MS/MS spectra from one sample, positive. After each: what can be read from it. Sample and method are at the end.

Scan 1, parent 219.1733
219.1753   756 "C15H23O+ precursor"
203.1407   145
201.2103   33
198.9745   117
191.0948   59
177.1608   76
177.1220   66
163.1104   114 "C11H15O+ (C4H8 lost)"
146.1106   168
135.0801   38
133.1007   114 "C10H13+ (C5H10O lost)"
123.0834   160
121.0636   36
115.0534   137 "C9H7+"
107.0896   141
105.0697   118 "C8H9+"
102.0908   33
83.0605   57
81.0701   57 "C6H9+"
69.0687   65 "C5H9+"
57.0705   999 "C4H9+"
41.0391   39
ID: The ion is C15H23O+. Confidence 1.00.
Chance of each structure for C15H22O [M+H]+: 16% C=C1C=C(C(C)(C)C)C(=O)C(C(C)(C)C)=C1; 5% 3,5-Di-tert-butylbenzaldehyde, CC(C)(C)c1cc(C=O)cc(C(C)(C)C)c1; 79% not listed

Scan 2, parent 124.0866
124.0869   999 "C6H10N3+ precursor"
107.0604   159 "C6H7N2+ (NH3 lost)"
106.0638   71
96.0438   21
94.0733   28
83.0608   630 "C4H7N2+ (C2H3N lost)"
82.0651   41 "C5H8N+ (CH2N2 lost)"
80.0550   20
68.0571   38
66.0334   63 "C4H4N+ (C2H6N2 lost)"
42.0341   416 "C2H4N+ (C4H6N2 lost)"
ID: The ion is C6H10N3+. Confidence 1.00.

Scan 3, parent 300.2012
283.6886   26
238.1784   43
227.2106   43
220.1714   86
211.1844   24
210.1819   29
177.1087   65
133.0848   330 "C6H13O3+ (*CCOCCOCCO)"
89.0589   524 "C4H9O2+ (*CCOCCO)"
45.0645   24
45.0337   999 "C2H5O+"
ID: [M+NH4]+ of C12H26O7: Hexaethylene glycol, OCCOCCOCCOCCOCCOCCO. Confidence 0.90.
Chance of each structure for C12H26O7 [M+NH4]+: 90% Hexaethylene glycol, OCCOCCOCCOCCOCCOCCO; 10% not listed

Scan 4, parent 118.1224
118.1232   258 "C6H16NO+ precursor"
100.1120   772 "C6H14N+ (H2O lost)"
91.0501   42
86.0976   39
74.0967   356 "C4H12N+ (C2H4O lost)"
72.0812   805 "C4H10N+ (C2H6O lost)"
70.0641   59 "C4H8N+ (C2H8O lost)"
59.0733   899
58.0657   493 "C3H8N+ (C3H8O lost)"
57.0564   25
46.0653   111 "C2H8N+ (C4H8O lost)"
45.0341   584 "C2H5O+ (C4H11N lost)"
44.0501   999 "C2H6N+ (C4H10O lost)"
ID: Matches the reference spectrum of N,N-Diethylethanolamine. Formula C6H15NO, ion [M+H]+, structure CCN(CC)CCO. Class: Organonitrogen compounds. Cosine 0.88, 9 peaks.

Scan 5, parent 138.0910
138.0909   999 "C8H12NO+ precursor"
122.0572   15
121.0883   724 "C8H11N+•"
120.0808   79 "C8H10N+ (H2O lost)"
110.0962   29 "C7H12N+ (CO lost)"
109.0397   27
96.0807   73 "C6H10N+ (C2H2O lost)"
95.0731   106
94.0637   77
93.0695   77 "C7H9+ (CH3NO lost)"
91.0524   22
80.0601   18
79.0535   26
68.0584   42
67.0547   21
43.0178   19
41.0388   20
ID: Ion C8H12NO+, likely [M+H]+ of C8H11NO; structure open. Confidence 0.74.
Chance of each structure: 25% 2,4,6-Trimethylpyridine 1-oxide, Cc1cc(C)[n+]([O-])c(C)c1 as [M+H]+; 13% 1-hydroxy-2,4,5-trimethylpyridin-1-ium, Cc1cc(C)[n+](O)cc1C as [M]+; 9% 1-hydroxy-2,3,6-trimethylpyridin-1-ium, Cc1ccc(C)[n+](O)c1C as [M]+; 7% 1-hydroxy-2,3,4-trimethylpyridin-1-ium, Cc1cc[n+](O)c(C)c1C as [M]+; 4% 2,3,5-trimethyl-1-oxidopyridin-1-ium, Cc1cc(C)c(C)[n+]([O-])c1 as [M+H]+; 42% not listed

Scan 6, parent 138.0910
138.0901   999 "C8H12NO+ precursor"
136.0757   27
123.0665   65
121.1295   17
121.0886   758 "C8H11N+•"
120.0797   118 "C8H10N+ (H2O lost)"
110.0983   39
96.0810   92 "C6H10N+ (C2H2O lost)"
95.0733   25
94.0652   108 "C6H8N+ (C2H4O lost)"
93.0411   21
81.0563   60
79.0531   83 "C6H7+ (C2H5NO lost)"
68.0125   40 "C3H2NO+ (C5H10 lost)"
67.0534   153 "C5H7+ (C3H5NO lost)"
66.0352   25
43.0179   75 "C2H3O+ (C6H9N lost)"
42.0336   28
41.0394   103 "C3H5+ (C5H7NO lost)"
ID: The ion is C8H12NO+. Confidence 0.99.
Chance of each structure: 17% 2,4,6-Trimethylpyridine 1-oxide, Cc1cc(C)[n+]([O-])c(C)c1 as [M+H]+; 9% 1-hydroxy-3,4,5-trimethylpyridin-1-ium, Cc1c[n+](O)cc(C)c1C as [M]+; 9% 1-hydroxy-2,3,4-trimethylpyridin-1-ium, Cc1cc[n+](O)c(C)c1C as [M]+; 8% 1-hydroxy-2,3,6-trimethylpyridin-1-ium, Cc1ccc(C)[n+](O)c1C as [M]+; 4% 2,4,5-trimethyl-1-oxidopyridin-1-ium, Cc1cc(C)[n+]([O-])cc1C as [M+H]+; 53% not listed

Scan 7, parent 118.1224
118.1220   531 "C6H16NO+ precursor"
100.1118   789 "C6H14N+ (H2O lost)"
90.0902   46
74.0965   172 "C4H12N+ (C2H4O lost)"
72.0810   755 "C4H10N+ (C2H6O lost)"
59.0733   374
58.0656   551 "C3H8N+ (C3H8O lost)"
56.0493   23 "C3H6N+ (C3H10O lost)"
46.0652   130 "C2H8N+ (C4H8O lost)"
45.0343   367 "C2H5O+ (C4H11N lost)"
44.0500   999 "C2H6N+ (C4H10O lost)"
42.0325   29
ID: Level 2: N,N-Diethylethanolamine | C6H15NO | [M+H]+ | CCN(CC)CCO. Class: Organonitrogen compounds. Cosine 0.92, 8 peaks.

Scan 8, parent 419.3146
402.1969   42
326.0343   54
228.1778   30
227.1219   49
151.0665   22
150.0283   67
149.0227   872 "C8H5O3+"
137.0525   34
100.1106   23
85.1012   565 "C6H13+"
73.0635   102
71.0862   999 "C5H11+"
57.0707   440 "C4H9+"
45.0450   217
43.0550   112 "C3H7+"
ID: [M+H]+ of Bis(3,5,5-trimethylhexyl) phthalate (C26H42O4); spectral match. C(CC(C)CC(C)(C)C)OC(=O)c1ccccc1C(=O)OCCC(C)CC(C)(C)C Regioisomers cannot be ruled out by MS2. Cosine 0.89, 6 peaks.

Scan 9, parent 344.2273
327.1997   39
324.0602   46
287.8959   41
283.2519   46
271.1171   50
263.1772   65
239.1485   25
227.2052   45
212.0911   23
210.1752   65
180.1058   34
178.1132   32
177.1129   146 "C8H17O4+ (*CCOCCOCCOCCO)"
163.0741   32
153.0893   100
133.0861   579 "C6H13O3+ (*CCOCCOCCO)"
126.0127   36
115.0546   81 "C9H7+"
102.0554   39
89.0603   999 "C4H9O2+ (*CCOCCO)"
88.0731   29
64.9761   45
58.0562   69
46.0648   32
45.0443   487
45.0342   769 "C2H5O+"
ID: [M+NH4]+ of C14H30O8: heptaethylene glycol, OCCOCCOCCOCCOCCOCCOCCO. Likely class: Organooxygen compounds. Confidence 0.95.
Chance of each structure for C14H30O8 [M+NH4]+: 95% heptaethylene glycol, OCCOCCOCCOCCOCCOCCOCCO; 5% not listed

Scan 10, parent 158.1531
158.1519   140 "C9H20NO+ precursor"
102.0907   294 "C5H12NO+ (C4H8 lost)"
84.0236   171
72.9862   48
59.0599   232
57.0693   362 "C4H9+"
55.0554   20
46.0293   999 "CH4NO+"
44.0175   40
43.0555   98
ID: Ion C9H20NO+, likely [M+H]+ of C9H19NO; structure open. Confidence 0.94.

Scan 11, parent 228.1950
175.1467   77 "C13H19+ (2 H2O + NH3 lost)"
139.1093   114
137.1487   30
137.0896   96
123.1154   70
119.0820   61
109.0998   76
105.0699   118 "C8H9+"
97.1003   207 "C7H13+"
95.0854   556 "C7H11+"
93.0703   116 "C7H9+"
85.0625   52
83.0840   144
81.0705   439 "C6H9+"
67.0537   125 "C5H7+"
57.0709   50
56.0589   39
55.0841   25
55.0544   999 "C4H7+"
55.0183   131 "C3H3O+"
45.0336   139 "C2H5O+"
ID: The ion is C13H26NO2+. Confidence 0.98.

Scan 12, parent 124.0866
124.0863   999 "C6H10N3+ precursor"
107.0721   46
107.0591   55 "C6H7N2+ (NH3 lost)"
106.0645   31
105.0432   33
83.0603   457 "C4H7N2+ (C2H3N lost)"
82.0360   23
80.0579   34
79.0537   27
66.0452   36
66.0336   81 "C4H4N+ (C2H6N2 lost)"
42.0342   519 "C2H4N+ (C4H6N2 lost)"
ID: The ion is C6H10N3+. Confidence 1.00.

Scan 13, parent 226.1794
180.1706   106
173.1284   290
163.1838   22
163.1454   755
147.1161   112 "C11H15+ (C2H9NO2 lost)"
136.9556   367
131.0860   301 "C10H11+ (C3H13NO2 lost)"
125.0922   268
119.0839   82
111.1141   44
109.0586   315
105.0674   378
100.1105   58
97.1031   23
97.0646   645 "C6H9O+"
95.0850   816 "C7H11+"
93.0686   477
84.0806   418 "C5H10N+"
83.0857   999 "C6H11+"
83.0478   239
82.0643   295 "C5H8N+"
81.0697   440 "C6H9+"
77.0391   54 "C6H5+"
72.0773   226
69.0681   499
58.0658   188 "C3H8N+"
57.0689   509 "C4H9+"
55.0545   149 "C4H7+"
43.0541   596 "C3H7+"
ID: The ion is C13H24NO2+. Confidence 0.99.

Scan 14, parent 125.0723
108.0742   191
107.0668   119
98.0599   41 "C5H8NO+ (HCN lost)"
96.0659   92
84.0632   177
84.0449   928 "C4H6NO+ (C2H3N lost)"
81.0683   120
80.0493   134 "C5H6N+ (CH3NO lost)"
78.0306   82
77.0370   67
69.0691   154 "C5H9+ (CN2O lost)"
69.0452   127 "C3H5N2+ (C3H4O lost)"
57.0690   83 "C4H9+ (C2N2O lost)"
55.0552   364 "C4H7+ (C2H2N2O lost)"
53.0389   198 "C4H5+ (C2H4N2O lost)"
43.0371   96
43.0293   113
43.0179   134 "C2H3O+ (C4H6N2 lost)"
42.0344   999 "C2H4N+ (C4H5NO lost)"
ID: The ion is C6H9N2O+. Confidence 0.91.

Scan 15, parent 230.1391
230.1392   999 "C12H16N5+ precursor"
212.1932   9
190.2398   10
189.1119   67 "C10H13N4+ (C2H3N lost)"
172.0895   19
149.0812   110 "C7H9N4+ (C5H7N lost)"
148.0868   128 "C8H10N3+ (C4H6N2 lost)"
147.0889   55
124.0866   229 "C6H10N3+"
123.0813   24
109.1005   64 "C8H13+"
107.0565   34
105.0696   13 "C8H9+"
82.0648   104 "C5H8N+"
71.0832   23
66.0347   31 "C4H4N+"
62.0616   54
44.0498   72 "C2H6N+"
42.0339   18 "C2H4N+"
ID: The ion is C12H16N5+. Likely class: Diazines. Confidence 0.94.

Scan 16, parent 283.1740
266.1341   22
265.1563   35
177.1212   30
177.0859   118
151.1111   49 "C10H15O+"
147.0938   43
133.0853   169 "C6H13O3+ (*CCOCCOCCO)"
121.1020   30
111.1185   50
109.0976   20
89.0597   499 "C4H9O2+ (*CCOCCO)"
69.0431   28
45.0343   999 "C2H5O+"
ID: [M+H]+ of C12H26O7: Hexaethylene glycol, OCCOCCOCCOCCOCCOCCO. Likely class: Organooxygen compounds. Confidence 0.95.
Chance of each structure for C12H26O7 [M+H]+: 95% Hexaethylene glycol, OCCOCCOCCOCCOCCOCCO; 5% not listed

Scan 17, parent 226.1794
209.1531   173 "C13H21O2+ (NH3 lost)"
208.1649   92
198.1846   190 "C12H24NO+ (CO lost)"
191.1387   314
181.1692   220
180.1752   130 "C12H22N+ (CH2O2 lost)"
155.0135   68
137.0943   306
135.0795   375
130.0752   23
121.0981   220
117.0692   152 "C9H9+"
110.1044   114
109.1011   492 "C8H13+"
107.0867   145
105.0678   235
100.0730   87
97.0618   128
95.0863   730 "C7H11+"
93.1181   22
93.1028   24
93.0727   548
85.0991   82
83.0852   999 "C6H11+"
81.0710   802
79.0634   206
79.0537   160 "C6H7+"
73.0394   348
69.0700   987 "C5H9+"
69.0335   440 "C4H5O+"
67.0556   339
57.0691   608 "C4H9+"
57.0352   271
55.0817   42
55.0557   463
41.0384   36
ID: The ion is C13H24NO2+. Confidence 0.99.

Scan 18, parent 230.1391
230.1388   999 "C12H16N5+ precursor"
212.2338   9
189.1112   86
172.0831   39
149.0937   41 "C8H11N3+•"
149.0803   73
148.0855   165
133.0630   13
124.0869   411 "C6H10N3+"
121.0748   39 "C7H9N2+"
112.0726   33
107.0588   82
97.0742   29
82.0652   128 "C5H8N+"
71.0864   38 "C5H11+"
66.0333   19 "C4H4N+"
59.0611   41 "C2H7N2+"
58.0660   31 "C3H8N+"
44.0510   31
42.0340   94 "C2H4N+"
ID: The ion is C12H16N5+. Likely class: Diazines. Confidence 0.94.

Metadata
Organism: Homo sapiens
Mass spectrometer: 6545 Q-TOF LC/MS
Dataset: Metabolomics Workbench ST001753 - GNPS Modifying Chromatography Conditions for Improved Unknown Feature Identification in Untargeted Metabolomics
